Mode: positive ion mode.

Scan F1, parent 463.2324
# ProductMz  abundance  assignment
59.0494  5
85.0284  6  C4H5O2+
95.0856  4
99.0440  6
103.0390  6  C4H7O3+
107.0491  100  C7H7O+
108.0524  5
109.0648  4
121.0647  7  C8H9O+
125.0960  4
131.0491  35  C9H7O+
133.0648  18  C9H9O+
137.0599  4
145.0643  7  C10H9O+
147.0803  17  C10H11O+
149.0597  4  C9H9O2+
157.0645  5  C11H9O+
159.0804  9  C11H11O+
161.0956  4  C11H13O+
171.0805  7  C12H11O+
173.0598  28  C11H9O2+
173.0959  15  C12H13O+
185.0959  6  C13H13O+
187.1117  29  C13H15O+
189.1274  14  C13H17O+
197.0596  8  C13H9O2+
213.1272  12  C15H17O+
283.1693  8  C19H23O2+
307.1693  33
308.1719  4
319.1691  8  C22H23O2+
331.1686  8
349.1794  29  C23H25O3+
350.1835  4
373.1798  11  C25H25O3+ (H10O5 lost)
391.1895  5
Interpretation: Tentative: 2-[1,7-bis(4-hydroxyphenyl)heptan-3-yloxy]-6-(hydroxymethyl)oxane-3,4,5-triol (C25H34O8, [M+H]+), OCC1OC(OC(CCCCc2ccc(O)cc2)CCc2ccc(O)cc2)C(O)C(O)C1O, or a close isomer. tR 4.0 min.

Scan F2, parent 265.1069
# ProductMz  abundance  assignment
81.0699  3
85.0647  3
93.0697  3
95.0491  3
95.0852  3
99.0440  3
107.0855  2
109.0647  3
117.0698  9  C9H9+
119.0855  3
121.1013  3
131.0856  3
135.0804  3
137.0962  2
145.0647  37  C10H9O+
147.0803  3
159.0803  3
173.0596  97  C11H9O2+ (C3H8O3 lost)
174.0629  6
175.0751  3
187.0753  5  C12H11O2+ (C2H6O3 lost)
187.1119  3
190.0623  24  C11H10O3+•
203.0701  18  C12H11O3+ (C2H6O2 lost)
205.0858  100  C12H13O3+ (C2H4O2 lost)
205.1231  3
206.0894  7
207.1014  3
217.0858  54  C13H13O3+ (CH4O2 lost)
218.0889  4
229.1217  3
235.0962  11  C13H15O4+ (CH2O lost)
247.0959  2
247.1325  6
247.1686  2
265.1078  5  precursor
Interpretation: The ion is C14H17O5+. (p = 1.00). tR 4.1 min.

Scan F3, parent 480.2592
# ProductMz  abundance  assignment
69.0335  2  C4H5O+
73.0284  3
85.0284  14  C4H5O2+
87.0440  3
89.0596  3
95.0853  2
97.0285  6  C5H5O2+
99.0440  2
107.0491  100  C7H7O+
107.0857  2
108.0525  4
109.0649  2
115.0389  2
123.0426  2
123.1167  4
125.0959  4
127.0387  4  C6H7O3+
133.0647  7  C9H9O+
133.0857  2
137.0597  10
145.0493  6  C6H9O4+
147.0804  8  C10H11O+
149.0961  2
151.0753  2
151.1118  4
165.0909  2
167.0703  3
187.1121  2
189.1274  28  C13H17O+
281.1537  2
282.1569  6
283.1693  76  C19H23O2+
284.1722  9
328.0265  2
335.1838  2
461.2567  2
Interpretation: Tentative: 2-[1,7-bis(4-hydroxyphenyl)heptan-3-yloxy]-6-(hydroxymethyl)oxane-3,4,5-triol (C25H34O8, [M+NH4]+), OCC1OC(OC(CCCCc2ccc(O)cc2)CCc2ccc(O)cc2)C(O)C(O)C1O, or a close isomer. tR 4.1 min.

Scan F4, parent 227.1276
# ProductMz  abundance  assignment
67.0543  4  C5H7+
69.0699  3  C5H9+
71.0492  3  C4H7O+
79.0542  6  C6H7+
81.0699  8  C6H9+
83.0855  6  C6H11+
85.0647  3  C5H9O+
93.0698  11  C7H9+
95.0490  4  C6H7O+
95.0854  19  C7H11+
99.0440  5  C5H7O2+
107.0491  4  C7H7O+
107.0855  12  C8H11+
109.1011  8  C8H13+
119.0854  6  C9H11+
121.0647  5  C8H9O+
121.1011  11  C9H13+
123.0803  5  C8H11O+
125.0597  3  C7H9O2+
125.0960  4  C8H13O+
127.1116  3  C8H15O+
133.1011  3  C10H13+ (C2H6O4 lost)
135.1167  39  C10H15+ (C2H4O4 lost)
145.1010  19  C11H13+ (CH6O4 lost)
151.1116  4  C10H15O+ (C2H4O3 lost)
163.1116  70  C11H15O+ (CH2O2 + H2O lost)
164.1150  4
167.0701  11  C9H11O3+ (C3H8O lost)
167.1065  3
177.0545  5
181.1222  17  C11H17O2+ (CH2O2 lost)
183.1014  4  C10H15O3+ (C2H4O lost)
191.1066  4  C12H15O2+ (2 H2O lost)
209.1168  6  C12H17O3+ (H2O lost)
209.1521  5
227.1275  100  precursor
Interpretation: The ion is C12H19O4+. (p = 1.00). tR 4.1 min.

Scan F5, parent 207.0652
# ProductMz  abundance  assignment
84.9597  14
91.0542  5  C7H7+
93.0699  2  C7H9+
95.0491  2  C6H7O+
99.0440  2  C5H7O2+
102.9703  4
105.0699  2  C8H9+
107.0856  2  C8H11+ (C3O4 lost)
119.0492  13  C8H7O+ (C3H4O3 lost)
119.0854  2  C9H11+ (C2O4 lost)
120.9810  2
121.0647  4  C8H9O+ (C3H2O3 lost)
121.1011  2
123.0440  2  C7H7O2+ (C4H4O2 lost)
123.0804  3  C8H11O+ (C3O3 lost)
125.9863  3
133.0648  2  C9H9O+ (C2H2O3 lost)
136.0520  4  C8H8O2+•
143.9968  10
147.0440  19  C9H7O2+ (C2H4O2 lost)
147.0806  2
147.1167  3
149.0598  3  C9H9O2+ (C2H2O2 lost)
149.0961  14
151.0753  12  C9H11O2+ (C2O2 lost)
161.0959  2
164.0467  17  C9H8O3+•
165.1274  2
167.0128  2
174.0310  2
177.0547  2  C10H9O3+ (CH2O lost)
179.0703  27  C10H11O3+ (CO lost)
189.0911  2
189.1275  4
192.0417  9  C10H8O4+•
207.0652  100  precursor
Interpretation: The ion is C11H11O4+. (p = 1.00). tR 4.1 min.

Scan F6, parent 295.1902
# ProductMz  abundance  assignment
69.0335  6  C4H5O+
71.0492  10  C4H7O+
81.0699  4  C6H9+
93.0699  5  C7H9+
95.0855  10  C7H11+
97.0648  4  C6H9O+
99.0441  4  C5H7O2+
99.0804  5  C6H11O+
107.0855  6  C8H11+
111.0804  3
121.0646  4
121.1011  8  C9H13+
123.0803  6  C8H11O+
125.0596  21  C7H9O2+
125.0960  4
127.0753  4  C7H11O2+
127.1116  20  C8H15O+
133.1010  3
135.1167  5  C10H15+
145.1012  4
149.0959  4  C10H13O+
155.1065  11  C9H15O2+
163.1115  11  C11H15O+
173.0960  4
179.1064  3
181.1221  9  C11H17O2+
183.1377  4  C11H19O2+
191.1066  14  C12H15O2+
197.1171  5  C11H17O3+ (C6H10O lost)
209.1171  100  C12H17O3+ (C5H10O lost)
210.1206  7
211.0753  4
237.0909  4
259.1692  5  C17H23O2+ (2 H2O lost)
277.1798  12  C17H25O3+ (H2O lost)
295.1896  19  precursor
Interpretation: C17H27O4+; most likely C17H26O4 as [M+H]+. No structure assigned. (p = 0.88). tR 4.2 min.

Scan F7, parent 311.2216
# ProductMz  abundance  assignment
69.0335  15  C4H5O+
71.0492  42  C4H7O+
85.0648  26  C5H9O+
93.0698  22  C7H9+
95.0854  17  C7H11+
99.0441  36  C5H7O2+
99.0804  32  C6H11O+
105.0699  31  C8H9+
107.0855  64  C8H11+
109.1012  40  C8H13+
119.0854  19  C9H11+
121.1011  16  C9H13+
123.0804  39  C8H11O+
125.0960  100  C8H13O+
127.0753  24  C7H11O2+
127.1117  72  C8H15O+
133.1011  23  C10H13+
135.1167  18  C10H15+
137.0961  15  C9H13O+
147.1167  23  C11H15+
149.0960  21  C10H13O+
151.1117  28  C10H15O+
155.1065  65  C9H15O2+
165.1273  30  C11H17O+
169.1222  34  C10H17O2+
175.1481  48  C13H19+
181.1221  16  C11H17O2+
189.1273  43
193.1587  92  C13H21O+
207.1380  15  C13H19O2+
211.1691  96  C13H23O2+
217.1585  13  C15H21O+ (C3H10O3 lost)
257.1897  18  C18H25O+ (3 H2O lost)
275.2002  49  C18H27O2+ (2 H2O lost)
293.2105  60  C18H29O3+ (H2O lost)
311.2219  22  precursor
Interpretation: The ion is C18H31O4+. (p = 1.00). tR 4.2 min.

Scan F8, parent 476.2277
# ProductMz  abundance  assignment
59.0494  2
69.0335  1
71.0493  1
81.0699  3
85.0284  6  C4H5O2+
89.0598  2
93.0699  1
95.0490  1
95.0854  1
97.0284  2
97.0648  1
99.0441  3
99.0805  19  C6H11O+
107.0856  2
109.0646  2
123.0804  2
125.0959  3
127.0391  2
127.0755  1
135.0804  1
145.0495  3
151.0757  1
153.0910  1
180.0865  2
199.0751  3
211.0754  5  C14H11O2+
223.0755  3
237.0909  14  C16H13O2+
238.0948  2
251.1060  3
261.1277  2
279.1378  23  C19H19O2+
280.1416  3
297.1484  100  C19H21O3+
298.1517  14
314.1760  2
Interpretation: C25H34NO8+; most likely C25H30O8 as [M+NH4]+. No structure assigned. (p = 0.99). tR 4.2 min.
Chance of each structure for C25H30O8 [M+NH4]+: 0.14 O=C1CCCCc2ccc(O)c(c2)-c2cc(ccc2OC2OC(CO)C(O)C(O)C2O)CC1; 0.11 O=C1CCCCc2ccc(OC3OC(CO)C(O)C(O)C3O)c(c2)Oc2ccc(cc2)CC1; 0.75 none of these

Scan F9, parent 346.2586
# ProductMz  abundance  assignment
71.0491  10  C4H7O+
85.0647  10  C5H9O+
93.0699  7  C7H9+
95.0855  4  C7H11+
99.0441  8  C5H7O2+
99.0804  8  C6H11O+
105.0699  10  C8H9+
107.0855  17  C8H11+
109.1012  11  C8H13+
119.0854  5  C9H11+
121.1011  5  C9H13+
123.0803  13  C8H11O+
125.0960  14  C8H13O+
127.0753  6  C7H11O2+
127.1117  28  C8H15O+
133.1011  7  C10H13+
137.0959  4  C9H13O+
141.0908  5  C8H13O2+
147.1168  5  C11H15+
149.0960  6  C10H13O+
151.1117  11  C10H15O+
155.1066  24  C9H15O2+
165.1273  9  C11H17O+
169.1222  12  C10H17O2+
175.1480  16  C13H19+
189.1273  13  C13H17O+
193.1587  44
207.1378  5
211.1691  79  C13H23O2+
212.1726  7
257.1900  7  C18H25O+ (H11NO4 lost)
275.2004  26  C18H27O2+ (H9NO3 lost)
293.2108  41  C18H29O3+ (2 H2O + NH3 lost)
294.2146  5
311.2214  100  C18H31O4+ (H2O + NH3 lost)
312.2249  13
Interpretation: C18H36NO5+; most likely C18H32O5 as [M+NH4]+. No structure assigned. (p = 0.92). tR 4.2 min.

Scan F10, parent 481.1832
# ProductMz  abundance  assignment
59.0494  2  C3H7O+
81.0699  1  C6H9+
89.0595  2  C4H9O2+
93.0699  2  C7H9+
95.0491  2  C6H7O+
95.0854  2  C7H11+
99.0442  2  C5H7O2+
107.0493  2  C7H7O+
107.0855  2  C8H11+
109.0648  2  C7H9O+
109.1012  2  C8H13+
111.0803  1  C7H11O+
121.1013  1  C9H13+
123.0420  4  C5H8NaO2+
123.0802  2  C8H11O+
125.0960  3  C8H13O+
137.0597  17  C8H9O2+
149.0965  2  C10H13O+
151.0748  3  C9H11O2+
165.0907  2  C10H13O2+
167.0701  7  C9H11O3+
179.0688  1
183.1012  1  C10H15O3+
185.0420  2  C6H10NaO5+
191.0701  1  C11H11O3+
207.0994  1  C10H16NaO3+
223.0940  2  C10H16NaO4+
265.1052  2  C12H18NaO5+
279.1205  1  C13H20NaO5+
285.1119  3  C17H17O4+
297.1100  2  C16H18NaO4+
319.1300  12  C19H20NaO3+
320.1342  1
365.1934  2
435.2709  1
481.1831  100  precursor
Interpretation: C25H30NaO8+; most likely C25H30O8 as [M+Na]+. No structure assigned. (p = 0.93). tR 4.2 min.

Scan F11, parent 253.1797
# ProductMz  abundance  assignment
67.0544  15  C5H7+
71.0492  63  C4H7O+
81.0699  30  C6H9+
93.0698  23  C7H9+
95.0491  54  C6H7O+
95.0854  32  C7H11+
99.0440  17  C5H7O2+
105.0699  25  C8H9+
107.0855  60  C8H11+
109.0650  16  C7H9O+
109.1012  100  C8H13+
119.0856  33  C9H11+
121.1011  33  C9H13+
123.0440  45  C7H7O2+
125.0960  61  C8H13O+
127.1117  30  C8H15O+
131.0855  17  C10H11+
133.1011  22  C10H13+
135.1167  39  C10H15+
145.1012  31
147.0805  16
147.1167  99  C11H15+
149.0961  19  C10H13O+
153.1273  65  C10H17O+
155.1066  24  C9H15O2+ (C6H10O lost)
159.1169  16  C12H15+ (C3H10O3 lost)
161.1323  19  C12H17+ (C3H8O3 lost)
167.1066  14  C10H15O2+ (C5H10O lost)
175.1117  20  C12H15O+ (C3H10O2 lost)
189.1275  22  C13H17O+ (C2H8O2 lost)
189.1638  29  C14H21+ (CH2O2 + H2O lost)
193.1584  19  C13H21O+ (C2H4O2 lost)
217.1584  38  C15H21O+ (2 H2O lost)
235.1324  30
235.1691  59  C15H23O2+ (H2O lost)
253.1796  25  precursor
Interpretation: The ion is C15H25O3+. (p = 1.00). tR 4.3 min.

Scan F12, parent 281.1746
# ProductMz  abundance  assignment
71.0492  40  C4H7O+
81.0699  19  C6H9+
85.0646  15  C5H9O+
93.0699  17  C7H9+
95.0491  23  C6H7O+
95.0855  24  C7H11+
99.0440  19  C5H7O2+
99.0804  18  C6H11O+
107.0856  21  C8H11+
109.0646  17  C7H9O+
109.1012  14  C8H13+
111.0803  13  C7H11O+
119.0855  16  C9H11+
123.0804  18  C8H11O+
125.0963  14  C8H13O+
127.1117  100  C8H15O+
131.0858  18  C10H11+
133.1013  18  C10H13+
135.0804  19  C9H11O+
137.0963  17  C9H13O+
149.0956  18  C10H13O+
151.1116  15  C10H15O+
153.0911  13  C9H13O2+
155.1065  64  C9H15O2+
157.1008  14
159.0804  26
165.0910  17  C10H13O2+
175.1114  13  C12H15O+
177.0910  54  C11H13O2+
195.1015  35  C11H15O3+ (C5H10O lost)
217.1583  13  C15H21O+ (CH2O2 + H2O lost)
235.0947  17
245.1535  68  C16H21O2+ (2 H2O lost)
263.1306  15
263.1641  48  C16H23O3+ (H2O lost)
281.1729  69  precursor
Interpretation: The ion is C16H25O4+. (p = 0.99). tR 4.3 min.

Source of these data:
Source given for the study: built environment
Mass spectrometer: Q Exactive
Run details: extract: 50% ethanol; method: C18 positive ESI Q Exactive Plus; surface location: floor_addIfOfficeOrLab; setting: teaching building; material: metal surface swab
Data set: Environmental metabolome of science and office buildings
